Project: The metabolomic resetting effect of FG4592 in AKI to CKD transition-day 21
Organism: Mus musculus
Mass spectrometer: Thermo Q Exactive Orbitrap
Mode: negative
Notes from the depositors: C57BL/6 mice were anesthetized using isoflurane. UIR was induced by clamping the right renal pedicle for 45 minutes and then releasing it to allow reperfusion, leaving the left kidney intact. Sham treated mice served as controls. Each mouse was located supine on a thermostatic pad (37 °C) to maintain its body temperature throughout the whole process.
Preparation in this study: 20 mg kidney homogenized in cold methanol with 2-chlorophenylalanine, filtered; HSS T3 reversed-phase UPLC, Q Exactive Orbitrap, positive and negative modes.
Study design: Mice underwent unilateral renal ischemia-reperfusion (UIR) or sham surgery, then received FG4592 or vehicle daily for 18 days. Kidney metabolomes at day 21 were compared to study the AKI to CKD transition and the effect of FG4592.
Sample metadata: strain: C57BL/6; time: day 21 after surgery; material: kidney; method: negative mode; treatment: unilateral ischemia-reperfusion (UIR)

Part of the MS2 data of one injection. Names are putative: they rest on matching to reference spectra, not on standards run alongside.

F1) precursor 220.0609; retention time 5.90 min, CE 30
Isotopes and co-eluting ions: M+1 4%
119.0488 / 100 <C8H7O->, 176.0704 / 58 <C10H10NO2- (CO2 lost)>, 100.0026 / 42 <C3H2NO3->, 85.0389 / 15, 146.0598 / 14 <C9H8NO- (C2H2O3 lost)>, 220.0614 / 14 <precursor>, 74.0229 / 7 <C2H4NO2->, 121.0639 / 5 <C8H9O- (C3HNO3 lost)>, 59.0121 / 5 <C2H3O2->, 148.0750 / 4 <C9H10NO- (C2O3 lost)>, 145.0279 / 4 <C9H5O2- (C2H5NO2 lost)>, 134.0365 / 4, 185.0243 / 3
Interpretation: Composition C11H10NO4-; not identified further.

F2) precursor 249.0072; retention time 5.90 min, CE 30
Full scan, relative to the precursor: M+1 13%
135.0299 / 100 <C4H7O5->, 249.0077 / 76 <precursor>, 79.9558 / 58, 169.0499 / 39 <C8H9O4- (SO3 lost)>, 154.0261 / 25, 80.9636 / 22 <HO3S->, 233.9839 / 18, 86.0229 / 9, 206.0815 / 4, 168.0650 / 3
Interpretation: Likely formula C8H10O7S ([M-H]-, ion C8H9O7S-).
Possible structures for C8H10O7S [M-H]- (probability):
11% COc1cc(OS(=O)(=O)O)cc(OC)c1O (in silico)
3% COc1cc(O)cc(OC)c1OS(=O)(=O)O (in silico)
86% none of these

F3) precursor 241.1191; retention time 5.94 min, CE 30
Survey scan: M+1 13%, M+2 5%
197.1292 / 100 <C10H17N2O2- (CO2 lost)>, 241.1196 / 80 <precursor>, 160.0395 / 26 <C9H6NO2- (C2H11NO2 lost)>, 161.0424 / 10, 162.0554 / 5 <C9H8NO2- (C2H9NO2 lost)>, 130.0856 / 4 <C6H12NO2->, 82.0278 / 4, 127.0497 / 3, 141.1018 / 3, 198.1312 / 3, 231.8095 / 3
Interpretation: Likely formula C11H18N2O4 ([M-H]-, ion C11H17N2O4-).
Possible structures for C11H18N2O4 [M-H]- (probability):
41% Pyroglutamylleucine, CC(C)CC(NC(=O)C1CCC(=O)N1)C(=O)O
28% PyroglutamylIsoleucine, CCC(C)C(NC(=O)C1CCC(=O)N1)C(=O)O
5% 2-[(5-oxopyrrolidine-2-carbonyl)amino]hexanoic acid, CCCCC(NC(=O)C1CCC(=O)N1)C(=O)O
26% none of these

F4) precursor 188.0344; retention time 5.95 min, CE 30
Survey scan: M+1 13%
144.0442 / 100 <C9H6NO- (CO2 lost)>, 188.0344 / 7 <precursor>, 145.0481 / 6, 125.0959 / 6
Interpretation: Likely formula C10H7NO3 ([M-H]-, ion C10H6NO3-).
Possible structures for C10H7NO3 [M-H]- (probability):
16% Kynurenic acid, O=C(O)c1cc(=O)c2ccccc2[nH]1
3% O=C(O)c1cc2ccccc2[nH]c1=O
81% none of these

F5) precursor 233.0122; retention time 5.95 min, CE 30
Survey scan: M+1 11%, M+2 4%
153.0547 / 100 <C8H9O3- (SO3 lost)>, 233.0124 / 75 <precursor>, 79.9554 / 8, 154.0574 / 6, 80.9632 / 3
Interpretation: Likely formula C8H10O6S ([M-H]-, ion C8H9O6S-).
Possible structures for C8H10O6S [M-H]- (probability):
19% (2,6-dimethoxyphenyl)oxidanesulfonic acid, COc1cccc(OC)c1OS(=O)(=O)O
10% (2,3-dimethoxyphenyl) hydrogen sulfate, COc1cccc(OS(=O)(=O)O)c1OC
71% none of these

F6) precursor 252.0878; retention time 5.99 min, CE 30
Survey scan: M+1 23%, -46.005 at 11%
74.0231 / 100 <C2H4NO2->, 193.0739 / 13, 252.0877 / 12 <precursor>, 208.0974 / 5 <C11H14NO3- (CO2 lost)>
Interpretation: Composition C12H14NO5-; not identified further.

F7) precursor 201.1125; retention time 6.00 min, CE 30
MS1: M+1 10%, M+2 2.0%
201.1115 / 100 <precursor>, 139.1113 / 58 <C9H15O- (CH2O3 lost)>, 94.0282 / 36, 87.0435 / 34 <C4H7O2->, 183.1016 / 25 <C10H15O3- (H2O lost)>, 113.0595 / 16 <C6H9O2- (C4H8O2 lost)>, 59.0121 / 7 <C2H3O2->, 115.0191 / 7, 57.0329 / 6 <C3H5O->, 158.0608 / 6, 74.0231 / 6, 121.1005 / 5 <C9H13- (CH4O4 lost)>, 139.9259 / 5
Interpretation: Likely formula C10H18O4 ([M-H]-, ion C10H17O4-). Likely class: Fatty Acyls.
Possible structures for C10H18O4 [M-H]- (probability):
26% Sebacic acid, O=C(O)CCCCCCCCC(=O)O
5% 2,2,5,5-tetramethylhexanedioic acid, CC(C)(CCC(C)(C)C(=O)O)C(=O)O
4% 5-ethyl-2,2-dimethylhexanedioic acid, CCC(CCC(C)(C)C(=O)O)C(=O)O
4% 2,2-dimethyl-4-propan-2-ylpentanedioic acid, CC(C)C(CC(C)(C)C(=O)O)C(=O)O
4% 2-ethyl-3-methylheptanedioic acid, CCC(C(=O)O)C(C)CCCC(=O)O
57% none of these

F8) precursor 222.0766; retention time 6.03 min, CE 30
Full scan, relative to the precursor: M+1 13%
74.0232 / 100 <C2H4NO2->, 116.0339 / 51 <C4H6NO3->, 59.0120 / 3
Interpretation: Tentative composition C11H12NO4-.

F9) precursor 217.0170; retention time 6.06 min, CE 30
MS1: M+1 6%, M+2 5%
217.0170 / 100 <precursor>, 137.0595 / 85 <C8H9O2- (SO3 lost)>, 79.9557 / 15, 74.0232 / 12, 174.0584 / 8, 137.0233 / 8 <C7H5O3- (CH4O2S lost)>, 88.0384 / 7, 80.9632 / 6 <HO3S->, 138.0628 / 5, 146.0806 / 5, 126.0548 / 4
Interpretation: Likely formula C8H10O5S ([M-H]-, ion C8H9O5S-).
Possible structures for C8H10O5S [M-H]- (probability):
12% 2-methoxy-4-methylphenol sulfate, COc1cc(C)ccc1OS(=O)(=O)O
10% (5-ethyl-2-hydroxyphenyl)oxidanesulfonic acid, CCc1ccc(O)c(OS(=O)(=O)O)c1
4% Tyrosol 4-sulfate, O=S(=O)(O)Oc1ccc(CCO)cc1
3% (4-ethyl-2-hydroxyphenyl) hydrogen sulfate, CCc1ccc(OS(=O)(=O)O)c(O)c1 (in silico)
71% none of these

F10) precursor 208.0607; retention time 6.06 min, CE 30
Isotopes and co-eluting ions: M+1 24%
208.0610 / 100 <precursor>, 180.0659 / 35 <C9H10NO3- (CO lost)>, 164.0705 / 25 <C9H10NO2- (CO2 lost)>, 146.0599 / 21 <C9H8NO- (CH2O3 lost)>, 108.0439 / 20 <C6H6NO->, 152.0706 / 12 <C8H10NO2- (C2O2 lost)>, 136.0755 / 12 <C8H10NO- (C2O3 lost)>, 136.0387 / 3 <C7H6NO2- (C3H4O2 lost)>, 161.0441 / 3, 59.0121 / 3 <C2H3O2->, 66.0333 / 3 <C4H4N->, 134.0596 / 2 <C8H8NO- (C2H2O3 lost)>, 73.0277 / 2 <C3H5O2->, 89.0225 / 2 <C3H5O3->, 118.0646 / 2 <C8H8N- (C2H2O4 lost)>
Interpretation: Likely formula C10H11NO4 ([M-H]-, ion C10H10NO4-).

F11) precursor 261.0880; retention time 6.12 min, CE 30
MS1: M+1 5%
116.0338 / 100 <C4H6NO3->, 74.0232 / 82 <C2H4NO2->, 201.0655 / 24 <C11H9N2O2- (C2H4O2 lost)>, 132.0440 / 24 <C8H6NO->, 70.0279 / 21 <C3H4NO->, 181.0498 / 20 <C9H9O4- (C4H4N2 lost)>, 98.0229 / 19 <C4H4NO2->, 59.0120 / 6 <C2H3O2->, 261.0888 / 6, 113.0701 / 5 <C5H9N2O->, 202.9813 / 5, 123.9608 / 4, 128.0335 / 4 <C5H6NO3->
Interpretation: Composition C13H13N2O4-; not identified further.

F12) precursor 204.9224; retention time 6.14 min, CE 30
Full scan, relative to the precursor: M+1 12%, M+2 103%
87.0072 / 100 <C3H3O3->, 116.9057 / 43 <CCl3- (C3H4O3 lost)>, 160.0394 / 9, 156.0646 / 5, 108.1091 / 4, 132.1663 / 4
Interpretation: Composition C4H4Cl3O3-; not identified further.

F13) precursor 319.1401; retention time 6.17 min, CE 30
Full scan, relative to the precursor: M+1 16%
319.1404 / 100 <precursor>, 75.0072 / 82 <C2H3O3->, 113.0230 / 77 <C5H5O3->, 85.0279 / 49 <C4H5O2->, 71.0122 / 28 <C3H3O2->, 87.0068 / 11 <C3H3O3->, 59.0120 / 5 <C2H3O2->, 89.0225 / 4 <C3H5O3->, 129.0180 / 4 <C5H5O4->, 115.0019 / 3 <C4H3O4->, 143.1071 / 3, 175.0241 / 3, 301.1288 / 3, 83.0120 / 3, 248.9971 / 3, 99.0069 / 3, 232.1802 / 3
Interpretation: Likely formula C14H24O8 ([M-H]-, ion C14H23O8-).

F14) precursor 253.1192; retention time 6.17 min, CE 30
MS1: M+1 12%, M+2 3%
253.1195 / 100 <precursor>, 124.0390 / 89 <C6H6NO2->, 94.0283 / 27 <C5H4NO->, 223.1079 / 13 <C11H15N2O3- (CH2O lost)>, 128.0705 / 6 <C6H10NO2->
Interpretation: Likely formula C12H18N2O4 ([M-H]-, ion C12H17N2O4-).
Possible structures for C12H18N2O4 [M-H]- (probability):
23% pyrraline, NC(CCCCn1c(C=O)ccc1CO)C(=O)O
6% Pyridosine, Cc1cc(=O)c(O)cn1CCCCC(N)C(=O)O
3% NC(CCCC[n+]1cc([O-])cc(CO)c1)C(=O)O
3% CCCCC(Nn1c(C=O)ccc1CO)C(=O)O
65% none of these

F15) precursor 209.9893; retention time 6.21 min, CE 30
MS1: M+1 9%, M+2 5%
80.9636 / 100 <HO3S->, 209.9892 / 80 <precursor>, 87.0071 / 23 <C3H3O3->, 133.9898 / 15 <C3H4NO3S- (C2H4OS lost)>, 128.0155 / 12 <C5H6NOS- (H2O3S lost)>, 124.0385 / 5, 120.8995 / 5, 138.0549 / 4, 153.0539 / 3
Interpretation: Likely formula C5H9NO4S2 ([M-H]-, ion C5H8NO4S2-).

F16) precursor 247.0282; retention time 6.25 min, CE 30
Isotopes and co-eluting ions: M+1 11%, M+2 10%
167.0703 / 100 <C9H11O3- (SO3 lost)>, 247.0281 / 81 <precursor>, 79.9558 / 29, 152.0465 / 12, 80.9633 / 5 <HO3S->, 119.0520 / 5, 124.0387 / 5, 168.0741 / 5, 99.9239 / 4
Interpretation: Likely formula C9H12O6S ([M-H]-, ion C9H11O6S-).

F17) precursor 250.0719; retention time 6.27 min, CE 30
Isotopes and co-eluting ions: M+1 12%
206.0816 / 100 <C11H12NO3- (CO2 lost)>, 134.0359 / 98, 163.0626 / 91, 149.0597 / 57 <C9H9O2->, 100.0023 / 56 <C3H2NO3->, 177.0550 / 35 <C10H9O3- (C2H3NO2 lost)>, 191.0583 / 33, 250.0720 / 22 <precursor>, 190.0500 / 19 <C10H8NO3- (C2H4O2 lost)>, 148.0518 / 10, 117.0330 / 9 <C8H5O->, 74.0229 / 8 <C2H4NO2->, 175.0384 / 7 <C10H7O3- (C2H5NO2 lost)>, 162.0311 / 7, 167.0696 / 6 <C9H11O3- (C3HNO2 lost)>, 135.0393 / 5, 161.0235 / 5 <C9H5O3- (C3H7NO2 lost)>, 176.8580 / 5
Interpretation: Composition C12H12NO5-; not identified further.

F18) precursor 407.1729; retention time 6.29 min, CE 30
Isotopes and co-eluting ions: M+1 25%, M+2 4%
203.0819 / 100 <C11H11N2O2->, 116.0491 / 7 <C8H6N->, 159.0918 / 6 <C10H11N2->, 204.0855 / 6
Interpretation: Composition C22H23N4O4-; not identified further.

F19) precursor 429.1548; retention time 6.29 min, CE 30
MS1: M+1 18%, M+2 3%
203.0820 / 100, 225.0642 / 47, 61.9867 / 14, 204.0854 / 9, 116.0491 / 6 <C8H6N->, 202.1078 / 5 <C9H16NO4->, 159.0914 / 4 <C10H11N2->, 226.0676 / 4
Interpretation: Composition C22H22N4NaO4-; not identified further. This ion alone may not settle the call.

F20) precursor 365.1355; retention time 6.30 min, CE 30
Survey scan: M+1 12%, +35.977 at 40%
203.0820 / 100 <C11H11N2O2->, 101.0230 / 12 <C4H5O3->, 204.0854 / 6, 74.0231 / 3, 116.0492 / 3
Interpretation: Likely formula C17H22N2O7 ([M-H]-, ion C17H21N2O7-).
Possible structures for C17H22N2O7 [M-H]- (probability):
7% 1-beta-D-Glucopyranosyl-L-tryptophan, NC(Cc1cn(C2OC(CO)C(O)C(O)C2O)c2ccccc12)C(=O)O
5% N-(1-Deoxy-1-fructosyl)tryptophan, O=C(O)C(Cc1c[nH]c2ccccc12)NCC1(O)OC(CO)C(O)C1O
5% NC(Cc1c[nH]c2ccccc12)C(=O)OCC1OC(O)C(O)C(O)C1O
3% NC(Cc1c[nH]c2ccccc12)C(=O)OCC1OC(O)(CO)C(O)C1O
3% NC(Cc1c[nH]c2ccccc12)C(=O)OC1C(O)OC(CO)C(O)C1O
77% none of these

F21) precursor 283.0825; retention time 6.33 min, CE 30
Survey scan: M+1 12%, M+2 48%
113.0229 / 100 <C5H5O3->, 107.0487 / 59 <C7H7O->, 85.0279 / 56 <C4H5O2->, 75.0072 / 32 <C2H3O3->, 99.0074 / 31 <C4H3O3->, 59.0123 / 29 <C2H3O2->, 95.0123 / 20 <C5H3O2->, 117.0178 / 16 <C4H5O4->, 87.0071 / 14 <C3H3O3->, 71.0119 / 11 <C3H3O2->, 89.0226 / 10 <C3H5O3->, 129.0178 / 9 <C5H5O4->, 103.0020 / 9 <C3H3O4->, 175.0231 / 6 <C6H7O6->, 151.0134 / 4, 283.0822 / 4 <precursor>, 115.0020 / 4 <C4H3O4->, 157.0135 / 3 <C6H5O5->
Interpretation: [M-H]- of P-cresol glucuronide (C13H16O7); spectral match. Cc1ccc(OC2OC(C(=O)O)C(O)C(O)C2O)cc1 Stereochemistry is not determined.

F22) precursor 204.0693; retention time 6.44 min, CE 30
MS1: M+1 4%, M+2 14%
126.0911 / 100 <C7H12NO- (CH2O2S lost)>, 116.0492 / 39 <C8H6N- (H8O3S lost)>, 159.0913 / 22, 132.0804 / 21, 160.0395 / 20, 204.0676 / 20 <precursor>, 142.0650 / 17, 125.0227 / 17 <C6H5O3- (C2H9NS lost)>, 72.0071 / 15 <C2H2NO2->, 74.0228 / 15 <C2H4NO2->, 59.0121 / 7 <C2H3O2->, 117.0522 / 6, 178.0496 / 4, 97.0276 / 4 <C5H5O2->, 164.0862 / 4, 133.0832 / 4, 177.0716 / 3, 72.9910 / 3
Interpretation: Likely formula C8H15NO3S ([M-H]-, ion C8H14NO3S-).
Possible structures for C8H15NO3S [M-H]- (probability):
17% 2-(pentanoylamino)-3-sulfanylpropanoic acid, CCCCC(=O)NC(CS)C(=O)O
3% CCC(C)C(=O)NC(CS)C(=O)O (in silico)
80% none of these

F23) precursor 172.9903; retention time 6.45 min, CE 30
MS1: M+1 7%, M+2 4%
172.9905 / 100 <precursor>, 93.0330 / 70 <C6H5O- from *Oc1ccccc1>, 79.9557 / 11, 154.9463 / 5, 115.9192 / 4, 94.0364 / 3
Interpretation: Phenylsulfate, O=S(=O)(O)Oc1ccccc1; C6H6O4S, [M-H]-. No standard was run.
Possible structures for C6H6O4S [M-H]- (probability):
93% Phenylsulfate, O=S(=O)(O)Oc1ccccc1
7% none of these

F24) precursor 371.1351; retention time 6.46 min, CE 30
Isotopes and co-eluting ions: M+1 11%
371.1349 / 100 <precursor>, 113.0231 / 35 <C5H5O3->, 75.0071 / 28 <C2H3O3->, 85.0278 / 23 <C4H5O2->, 71.0123 / 20 <C3H3O2->, 198.0326 / 12, 87.0072 / 5 <C3H3O3->, 175.0243 / 3 <C6H7O6->, 195.1022 / 3 <C11H15O3->, 95.0120 / 3 <C5H3O2->, 89.0223 / 3 <C3H5O3->, 177.0916 / 3 <C11H13O2->, 226.7622 / 3, 61.9863 / 2
Interpretation: Likely formula C17H24O9 ([M-H]-, ion C17H23O9-).

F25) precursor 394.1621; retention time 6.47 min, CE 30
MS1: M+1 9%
320.1255 / 100 <C15H18N3O5- (C3H6O2 lost)>, 115.0497 / 64 <C4H7N2O2->, 186.0551 / 47 <C11H8NO2->, 245.0917 / 32 <C13H13N2O3->, 74.0230 / 19 <C2H4NO2->, 315.1255 / 19, 350.1341 / 12 <C16H20N3O6- (C2H4O lost)>, 332.1268 / 11, 145.0603 / 11 <C5H9N2O3->, 61.9867 / 8, 356.4013 / 8, 351.8462 / 8, 51.0798 / 7
Interpretation: Composition C18H24N3O7-; not identified further. Likely class: Polypeptides.

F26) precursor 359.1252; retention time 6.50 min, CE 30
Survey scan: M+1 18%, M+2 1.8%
315.1355 / 100 <C17H19N2O4- (CO2 lost)>, 243.1135 / 20 <C14H15N2O2->, 271.1462 / 16, 287.1408 / 15, 146.0598 / 15 <C9H8NO->, 316.1381 / 8, 243.1497 / 7 <C15H19N2O->, 150.0911 / 6 <C9H12NO->, 215.1182 / 6 <C13H15N2O->
Interpretation: Likely formula C18H20N2O6 ([M-H]-, ion C18H19N2O6-). Likely class: Tetrapyrroles and derivatives.
Possible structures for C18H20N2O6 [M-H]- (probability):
12% CC1=C(CCC(=O)O)C(=Cc2[nH]c(C=O)c(C)c2CCC(=O)O)NC1=O (in silico)
88% none of these

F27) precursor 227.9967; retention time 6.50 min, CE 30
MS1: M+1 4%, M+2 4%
148.0392 / 100 <C8H6NO2- (SO3 lost)>, 227.9967 / 66 <precursor>, 149.0421 / 4
Interpretation: Likely formula C8H7NO5S ([M-H]-, ion C8H6NO5S-).
Possible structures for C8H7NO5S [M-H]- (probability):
7% (5-hydroxy-1H-indol-6-yl) hydrogen sulfate, O=S(=O)(O)Oc1cc2[nH]ccc2cc1O
4% 5,6-dihydroxyindole-1-sulfonic acid, O=S(=O)(O)n1ccc2cc(O)c(O)cc21
3% N#CCc1ccc(O)c(OS(=O)(=O)O)c1 (in silico)
86% none of these

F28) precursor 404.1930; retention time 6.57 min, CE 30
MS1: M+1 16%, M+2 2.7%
74.0231 / 100 <C2H4NO2->, 404.1929 / 76 <precursor>, 224.1289 / 38 <C12H18NO3->, 89.0227 / 15 <C3H5O3->, 119.0335 / 10 <C4H7O4->, 59.0120 / 9 <C2H3O2->, 101.0225 / 8 <C4H5O3->, 71.0119 / 7 <C3H3O2->, 113.0226 / 6 <C5H5O3->, 226.1444 / 3
Interpretation: Likely formula C18H31NO9 ([M-H]-, ion C18H30NO9-).

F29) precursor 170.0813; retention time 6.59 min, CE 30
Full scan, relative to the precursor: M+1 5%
170.0814 / 100 <precursor>, 126.0911 / 98 <C7H12NO- (CO2 lost)>, 127.0756 / 38 <C7H11O2- (HNCO lost)>, 74.0229 / 28 <C2H4NO2- (C6H8O lost)>, 126.0001 / 24, 82.0279 / 10 <C4H4NO- (C4H8O2 lost)>, 128.0338 / 9 <C5H6NO3- (C3H6 lost)>, 98.0231 / 9 <C4H4NO2- (C4H8O lost)>, 59.0119 / 7 <C2H3O2->, 142.0492 / 6 <C6H8NO3- (C2H4 lost)>
Interpretation: Likely formula C8H13NO3 ([M-H]-, ion C8H12NO3-).
Possible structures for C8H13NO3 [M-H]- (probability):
4% Epogymnolactam, CCCCC1(O)NC(=O)C2OC21
4% 4-(5-oxopyrrolidin-2-yl)butanoic acid, O=C(O)CCCC1CCC(=O)N1
3% 3-(5-oxopyrrolidin-2-yl)butanoic acid, CC(CC(=O)O)C1CCC(=O)N1
89% none of these
